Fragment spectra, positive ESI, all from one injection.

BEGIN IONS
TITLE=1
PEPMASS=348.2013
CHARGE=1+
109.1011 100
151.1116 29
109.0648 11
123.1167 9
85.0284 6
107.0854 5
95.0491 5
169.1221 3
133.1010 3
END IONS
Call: C16H30NO7+; most likely C16H26O7 as [M+NH4]+. No structure assigned. Confidence 0.98.
Peaks:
85.0284 C4H5O2+
95.0491 C6H7O+
107.0854 C8H11+
109.0648 C7H9O+
109.1011 C8H13+
123.1167 C9H15+
151.1116 C10H15O+

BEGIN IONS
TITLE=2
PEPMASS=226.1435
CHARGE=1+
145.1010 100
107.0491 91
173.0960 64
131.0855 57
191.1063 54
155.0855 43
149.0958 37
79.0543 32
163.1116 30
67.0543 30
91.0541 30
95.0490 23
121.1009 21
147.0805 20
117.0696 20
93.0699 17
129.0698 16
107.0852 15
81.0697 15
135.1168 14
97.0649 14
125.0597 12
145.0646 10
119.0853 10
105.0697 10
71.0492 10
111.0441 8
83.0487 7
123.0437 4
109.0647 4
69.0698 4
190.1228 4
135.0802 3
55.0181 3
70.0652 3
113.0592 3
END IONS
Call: Composition C12H20NO3+; not identified further. Confidence 0.99.
Peaks:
67.0543 C5H7+
69.0698 C5H9+
71.0492 C4H7O+
79.0543 C6H7+
81.0697 C6H9+
83.0487 C5H7O+
91.0541 C7H7+
93.0699 C7H9+
95.0490 C6H7O+
97.0649 C6H9O+
105.0697 C8H9+
107.0491 C7H7O+
107.0852 C8H11+
109.0647 C7H9O+
111.0441 C6H7O2+
117.0696 C9H9+
119.0853 C9H11+
121.1009 C9H13+
123.0437 C7H7O2+
125.0597 C7H9O2+
129.0698 C10H9+
131.0855 C10H11+
135.1168 C10H15+
145.0646 C10H9O+
145.1010 C11H13+
147.0805 C10H11O+
149.0958 C10H13O+
155.0855 C12H11+
163.1116 C11H15O+
173.0960 C12H13O+
191.1063 C12H15O2+

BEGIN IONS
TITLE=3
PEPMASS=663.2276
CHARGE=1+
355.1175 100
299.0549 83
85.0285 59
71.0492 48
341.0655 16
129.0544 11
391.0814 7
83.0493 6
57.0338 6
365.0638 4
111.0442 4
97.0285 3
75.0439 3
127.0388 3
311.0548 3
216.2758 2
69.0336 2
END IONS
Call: C32H39O15+; most likely C32H38O15 as [M+H]+. No structure assigned. Likely class: Flavonoids. Confidence 0.99.
Peaks:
57.0338 C3H5O+
71.0492 C4H7O+
83.0493 C5H7O+
85.0285 C4H5O2+
129.0544 C6H9O3+
299.0549 C16H11O6+
341.0655 C18H13O7+
355.1175 C20H19O6+
Ranked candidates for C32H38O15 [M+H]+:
Ikarisoside B, CC(C)=CCc1c(O)cc(O)c2c(=O)c(OC3OC(C)C(O)C(O)C3OC3OC(CO)C(O)C(O)C3O)c(-c3ccc(O)cc3)oc12 (26%)
Epimedoside A, CC(C)=CCc1c(OC2OC(CO)C(O)C(O)C2O)cc(O)c2c(=O)c(OC3OC(C)C(O)C(O)C3O)c(-c3ccc(O)cc3)oc12 (10%)
CC(C)=CCc1c(O)cc(O)c2c(=O)c(OC3OC(CO)C(O)C(O)C3OC3OC(C)C(O)C(O)C3O)c(-c3ccc(O)cc3)oc12 (5%)
other (59%)

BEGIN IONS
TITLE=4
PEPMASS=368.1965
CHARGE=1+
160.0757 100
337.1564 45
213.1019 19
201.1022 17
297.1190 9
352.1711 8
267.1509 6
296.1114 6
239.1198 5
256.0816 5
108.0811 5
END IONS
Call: Composition C21H26N3O3+; not identified further. Confidence 0.98.
Peaks:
108.0811 C7H10N+
160.0757 C10H10NO+
201.1022 C12H13N2O+
213.1019 C13H13N2O+
